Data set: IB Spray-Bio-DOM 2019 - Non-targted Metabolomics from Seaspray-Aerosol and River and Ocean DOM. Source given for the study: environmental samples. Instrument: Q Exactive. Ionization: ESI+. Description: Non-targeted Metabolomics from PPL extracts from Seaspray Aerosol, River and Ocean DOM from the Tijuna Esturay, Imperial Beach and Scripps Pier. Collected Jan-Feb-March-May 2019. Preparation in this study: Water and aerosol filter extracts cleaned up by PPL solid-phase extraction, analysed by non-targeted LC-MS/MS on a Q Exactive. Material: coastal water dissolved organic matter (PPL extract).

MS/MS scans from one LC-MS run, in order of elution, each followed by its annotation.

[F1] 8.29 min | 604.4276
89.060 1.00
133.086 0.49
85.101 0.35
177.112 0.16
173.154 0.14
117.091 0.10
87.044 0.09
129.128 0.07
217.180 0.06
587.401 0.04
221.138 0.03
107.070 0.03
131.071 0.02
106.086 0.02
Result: C28H62NO12+; most likely C28H58O12 as [M+NH4]+. No structure assigned. Likely class: Organooxygen compounds.
Structure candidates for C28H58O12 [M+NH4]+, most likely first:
- CCCCCCOCCOCCOCCOCCOCCOCCOCCOCCOCCOCCOCCO, p=49%
- CCC(C)CCOCCOCCOCCOCCOCCOCCOCCOCCOCCOCCOCCO (in silico), p=4%
- none of these, p=47%

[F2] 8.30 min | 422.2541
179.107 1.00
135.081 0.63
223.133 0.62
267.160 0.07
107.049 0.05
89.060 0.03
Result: Main product ions: 179.107 C11H15O2+, 135.081 C9H11O+. Ion formula C23H36NO6+; adduct and structure open. Likely class: Benzene and substituted derivatives.

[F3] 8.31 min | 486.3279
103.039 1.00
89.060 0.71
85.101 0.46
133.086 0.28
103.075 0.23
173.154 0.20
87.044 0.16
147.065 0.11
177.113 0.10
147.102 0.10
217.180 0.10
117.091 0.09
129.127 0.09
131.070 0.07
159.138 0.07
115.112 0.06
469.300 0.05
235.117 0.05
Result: C22H48NO10+; most likely C22H44O10 as [M+NH4]+. No structure assigned. Likely class: Carboxylic acids and derivatives.
Structure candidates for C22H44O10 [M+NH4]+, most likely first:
- CCCCCCOCCOCCOCCOCCOCCOCCOCCOCC(=O)O, p=45%
- none of these, p=55%

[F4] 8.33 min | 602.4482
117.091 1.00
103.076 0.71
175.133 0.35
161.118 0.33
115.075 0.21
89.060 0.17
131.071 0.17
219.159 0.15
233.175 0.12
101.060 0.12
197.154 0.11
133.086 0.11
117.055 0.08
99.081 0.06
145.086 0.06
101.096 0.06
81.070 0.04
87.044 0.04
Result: C29H64NO11+; most likely C29H60O11 as [M+NH4]+. No structure assigned.

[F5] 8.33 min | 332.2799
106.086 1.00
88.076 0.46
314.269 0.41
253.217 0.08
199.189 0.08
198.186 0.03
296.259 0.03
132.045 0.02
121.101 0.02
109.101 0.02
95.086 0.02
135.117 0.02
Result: Assigned ions: 314.269 C18H36NO3+, 106.086 C4H12NO2+, 88.076 C4H10NO+. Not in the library, but it fragments like 3-hydroxytetradecanoyl threonine (CCCCCCCCCCCC(O)CC(=O)NC(C(=O)O)C(C)O) offset by -13.9793 = +H2 -O. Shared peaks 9, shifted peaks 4. Ion C18H38NO4+, neutral C18H37NO4. The scaffold is a hypothesis.

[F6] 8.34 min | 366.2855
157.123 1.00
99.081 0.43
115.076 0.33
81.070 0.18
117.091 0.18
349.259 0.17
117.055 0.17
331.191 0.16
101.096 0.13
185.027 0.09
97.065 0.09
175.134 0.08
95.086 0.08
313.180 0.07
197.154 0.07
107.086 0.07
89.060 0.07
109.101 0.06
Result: Fragments: 157.123 C9H17O2+, 115.076 C6H11O2+, 99.081 C6H11O+. C18H40NO6+; most likely C18H36O6 as [M+NH4]+. No structure assigned.
Structure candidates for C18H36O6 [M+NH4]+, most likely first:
- CC1COC(C)COC(C)COC(C)COC(C)COC(C)CO1, p=7%
- 1,5,9,13,17,21-hexaoxacyclotetracosane, C1COCCCOCCCOCCCOCCCOCCCOC1, p=4%
- C=CCOCC(C)OCC(C)OCC(C)OCC(C)OCC(C)O, p=4%
- none of these, p=85%

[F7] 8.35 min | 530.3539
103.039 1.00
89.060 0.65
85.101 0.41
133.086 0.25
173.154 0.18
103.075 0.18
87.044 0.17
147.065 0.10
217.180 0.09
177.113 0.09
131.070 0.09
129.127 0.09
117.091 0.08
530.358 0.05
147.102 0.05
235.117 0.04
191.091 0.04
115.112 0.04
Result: C24H52NO11+; most likely C24H48O11 as [M+NH4]+. No structure assigned. Likely class: Carboxylic acids and derivatives.
Structure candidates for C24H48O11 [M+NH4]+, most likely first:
- CCCCCCOCCOCCOCCOCCOCCOCCOCCOCCOCC(=O)O, p=43%
- none of these, p=57%

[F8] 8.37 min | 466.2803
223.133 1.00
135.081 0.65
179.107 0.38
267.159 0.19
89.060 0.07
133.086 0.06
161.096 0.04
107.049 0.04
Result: C25H40NO7+; most likely C25H36O7 as [M+NH4]+. No structure assigned. Likely class: Benzene and substituted derivatives.
Structure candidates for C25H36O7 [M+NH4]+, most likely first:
- CC(C)(c1ccc(OCCOCCO)cc1)c1ccc(OCCOCCOCCO)cc1 (in silico), p=21%
- none of these, p=79%

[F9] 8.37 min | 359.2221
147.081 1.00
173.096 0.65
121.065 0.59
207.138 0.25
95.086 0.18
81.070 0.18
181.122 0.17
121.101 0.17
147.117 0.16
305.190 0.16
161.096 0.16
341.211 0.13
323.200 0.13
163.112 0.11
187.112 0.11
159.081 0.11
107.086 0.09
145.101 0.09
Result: Peaks explained: 173.096 C12H13O+, 147.081 C10H11O+, 121.065 C8H9O+. C22H31O4+; most likely C22H30O4 as [M+H]+. No structure assigned.

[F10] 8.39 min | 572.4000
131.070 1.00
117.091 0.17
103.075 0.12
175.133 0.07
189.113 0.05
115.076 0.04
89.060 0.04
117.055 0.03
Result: C27H58NO11+; most likely C27H54O11 as [M+NH4]+. No structure assigned. Likely class: Organooxygen compounds.
Structure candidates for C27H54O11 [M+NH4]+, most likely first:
- CC(O)COC(C)COC(C)COC(C)COC(C)COC(C)COC(C)COC(C)COC(C)C(=O)O (in silico), p=21%
- CC(O)COC(C)COC(C)COC(C)C(=O)OC(C)COC(C)COC(C)COC(C)COC(C)CO, p=6%
- CC(O)COC(C)COC(C)COC(C)COC(C)COC(C)COC(C)COC(C)COCCC(=O)O, p=4%
- none of these, p=69%

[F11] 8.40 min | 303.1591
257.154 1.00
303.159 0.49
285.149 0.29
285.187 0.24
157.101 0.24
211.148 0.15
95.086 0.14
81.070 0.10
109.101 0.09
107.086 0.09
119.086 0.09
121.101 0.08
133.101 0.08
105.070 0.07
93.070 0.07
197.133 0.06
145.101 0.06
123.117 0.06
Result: Ion formula C18H23O4+; adduct and structure open.

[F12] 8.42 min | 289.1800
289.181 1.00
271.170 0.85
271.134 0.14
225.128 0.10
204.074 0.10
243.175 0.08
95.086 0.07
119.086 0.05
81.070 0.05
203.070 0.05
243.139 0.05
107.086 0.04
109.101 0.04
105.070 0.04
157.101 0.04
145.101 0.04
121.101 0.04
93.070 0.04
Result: Peaks explained: 271.170 C18H23O2+, 243.175 C17H23O+, 225.128 C16H17O+, 95.086 C7H11+. Ion formula C18H25O3+; adduct and structure open.

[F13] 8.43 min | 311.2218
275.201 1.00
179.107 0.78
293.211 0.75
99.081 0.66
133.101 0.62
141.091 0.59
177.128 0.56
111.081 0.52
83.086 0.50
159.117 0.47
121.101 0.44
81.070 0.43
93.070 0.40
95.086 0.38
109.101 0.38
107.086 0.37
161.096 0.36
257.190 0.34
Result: Fragment formulas: 293.211 C18H29O3+, 275.201 C18H27O2+, 179.107 C11H15O2+, 99.081 C6H11O+. Ion formula C18H31O4+; adduct and structure open.

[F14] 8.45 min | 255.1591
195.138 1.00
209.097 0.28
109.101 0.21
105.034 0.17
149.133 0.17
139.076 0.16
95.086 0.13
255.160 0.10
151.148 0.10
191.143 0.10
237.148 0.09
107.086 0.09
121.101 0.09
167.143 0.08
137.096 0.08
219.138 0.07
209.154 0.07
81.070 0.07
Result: Ion formula C14H23O4+; adduct and structure open.

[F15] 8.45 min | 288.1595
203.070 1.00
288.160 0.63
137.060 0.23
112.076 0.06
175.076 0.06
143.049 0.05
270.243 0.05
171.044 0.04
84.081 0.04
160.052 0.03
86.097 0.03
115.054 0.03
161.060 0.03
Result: Ion formula C17H22NO3+; adduct and structure open. Likely class: Phenols.

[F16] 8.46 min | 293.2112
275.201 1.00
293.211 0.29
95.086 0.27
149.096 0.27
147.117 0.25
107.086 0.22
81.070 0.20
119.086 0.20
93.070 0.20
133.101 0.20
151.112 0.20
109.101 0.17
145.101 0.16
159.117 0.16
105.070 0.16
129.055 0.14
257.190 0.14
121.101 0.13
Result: Main product ions: 275.201 C18H27O2+, 149.096 C10H13O+, 95.086 C7H11+. Ion formula C18H29O3+; adduct and structure open. Likely class: Fatty Acyls.

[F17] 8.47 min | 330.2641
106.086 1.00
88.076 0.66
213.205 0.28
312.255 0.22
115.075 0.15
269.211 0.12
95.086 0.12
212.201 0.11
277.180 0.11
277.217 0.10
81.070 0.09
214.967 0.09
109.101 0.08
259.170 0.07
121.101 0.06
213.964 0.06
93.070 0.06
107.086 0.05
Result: Ion formula C18H36NO4+; adduct and structure open.

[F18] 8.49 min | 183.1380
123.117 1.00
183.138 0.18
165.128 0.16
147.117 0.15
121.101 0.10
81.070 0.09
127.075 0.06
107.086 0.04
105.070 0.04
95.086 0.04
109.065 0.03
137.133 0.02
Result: C11H19O2+; most likely C11H18O2 as [M+H]+. No structure assigned.
Structure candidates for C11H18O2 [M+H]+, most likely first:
- CC1(C)CCCC2(C)OC(=O)CC12, p=9%
- 6-(3-hexenyl)tetrahydro-2H-pyran-2-one, CCC=CCCC1CCCC(=O)O1, p=7%
- none of these, p=84%

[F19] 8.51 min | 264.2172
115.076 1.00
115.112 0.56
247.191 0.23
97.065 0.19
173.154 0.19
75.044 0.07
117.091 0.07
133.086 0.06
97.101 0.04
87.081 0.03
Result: Assigned ions: 247.191 C13H27O4+, 115.112 C7H15O+, 115.076 C6H11O2+, 97.065 C6H9O+. C13H30NO4+; most likely C13H26O4 as [M+NH4]+. No structure assigned.

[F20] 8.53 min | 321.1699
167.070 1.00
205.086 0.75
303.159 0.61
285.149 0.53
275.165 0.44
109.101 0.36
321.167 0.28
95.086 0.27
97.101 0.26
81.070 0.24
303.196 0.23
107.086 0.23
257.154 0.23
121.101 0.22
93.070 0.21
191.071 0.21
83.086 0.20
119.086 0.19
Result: Ion formula C18H25O5+; adduct and structure open.

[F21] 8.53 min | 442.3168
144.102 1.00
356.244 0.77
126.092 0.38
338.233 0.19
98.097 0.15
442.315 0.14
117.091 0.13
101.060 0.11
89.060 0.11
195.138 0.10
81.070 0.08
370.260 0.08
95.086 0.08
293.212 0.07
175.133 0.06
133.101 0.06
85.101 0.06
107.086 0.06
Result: Main product ions: 356.244 C19H34NO5+, 338.233 C19H32NO4+, 144.102 C7H14NO2+, 126.092 C7H12NO+. Best ion formula, uncertain: C24H44NO6+.

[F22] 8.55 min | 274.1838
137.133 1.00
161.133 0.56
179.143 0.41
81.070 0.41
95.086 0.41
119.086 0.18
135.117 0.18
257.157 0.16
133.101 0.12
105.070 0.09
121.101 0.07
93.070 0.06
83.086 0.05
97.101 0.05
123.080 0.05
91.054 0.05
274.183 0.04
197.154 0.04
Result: Ion formula C14H28NO2S+; adduct and structure open.

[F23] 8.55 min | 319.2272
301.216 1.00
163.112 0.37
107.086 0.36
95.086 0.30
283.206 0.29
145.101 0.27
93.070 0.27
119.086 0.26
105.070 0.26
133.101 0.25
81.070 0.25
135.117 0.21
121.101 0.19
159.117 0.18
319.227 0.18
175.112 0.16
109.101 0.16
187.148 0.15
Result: Ion formula C20H31O3+; adduct and structure open.

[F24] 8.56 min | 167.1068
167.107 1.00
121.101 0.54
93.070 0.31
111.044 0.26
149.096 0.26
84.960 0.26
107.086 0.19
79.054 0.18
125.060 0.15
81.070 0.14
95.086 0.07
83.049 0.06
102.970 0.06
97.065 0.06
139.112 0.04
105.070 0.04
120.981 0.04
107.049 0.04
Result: Fragment formulas: 121.101 C9H13+, 93.070 C7H9+. C10H15O2+; most likely C10H14O2 as [M+H]+. No structure assigned.

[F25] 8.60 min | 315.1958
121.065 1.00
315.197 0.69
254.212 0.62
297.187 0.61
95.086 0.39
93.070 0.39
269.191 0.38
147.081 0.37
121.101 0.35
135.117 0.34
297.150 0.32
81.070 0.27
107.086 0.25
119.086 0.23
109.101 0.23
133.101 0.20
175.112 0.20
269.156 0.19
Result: Peaks explained: 121.065 C8H9O+, 95.086 C7H11+. Ion formula C20H27O3+; adduct and structure open.

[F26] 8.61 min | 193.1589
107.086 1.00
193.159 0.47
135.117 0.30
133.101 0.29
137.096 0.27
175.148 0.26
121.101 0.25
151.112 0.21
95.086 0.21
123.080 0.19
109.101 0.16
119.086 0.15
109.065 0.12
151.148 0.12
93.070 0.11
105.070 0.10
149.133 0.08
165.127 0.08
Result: Fragment formulas: 135.117 C10H15+, 107.086 C8H11+. Ion formula C13H21O+; adduct and structure open.

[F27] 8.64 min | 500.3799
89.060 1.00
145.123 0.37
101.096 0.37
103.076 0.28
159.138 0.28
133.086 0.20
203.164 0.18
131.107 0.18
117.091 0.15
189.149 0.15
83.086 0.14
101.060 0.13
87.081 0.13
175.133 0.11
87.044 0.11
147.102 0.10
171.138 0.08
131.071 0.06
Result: C24H54NO9+; most likely C24H50O9 as [M+NH4]+. No structure assigned. Likely class: Organooxygen compounds.

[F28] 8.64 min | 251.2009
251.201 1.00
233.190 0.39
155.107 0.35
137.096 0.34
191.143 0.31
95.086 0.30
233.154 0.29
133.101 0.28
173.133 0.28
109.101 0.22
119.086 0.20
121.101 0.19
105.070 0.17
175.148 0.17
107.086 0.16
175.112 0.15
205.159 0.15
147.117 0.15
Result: Ion formula C16H27O2+; adduct and structure open.

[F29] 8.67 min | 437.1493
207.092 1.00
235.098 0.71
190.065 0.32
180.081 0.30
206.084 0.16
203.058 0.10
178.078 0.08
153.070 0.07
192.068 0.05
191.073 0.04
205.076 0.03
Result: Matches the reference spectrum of Losartan carboxylic acid. Formula C22H21ClN6O2, ion [M+H]+, structure CCCCc1nc(Cl)c(C(=O)O)n1Cc1ccc(-c2ccccc2-c2nn[nH]n2)cc1.
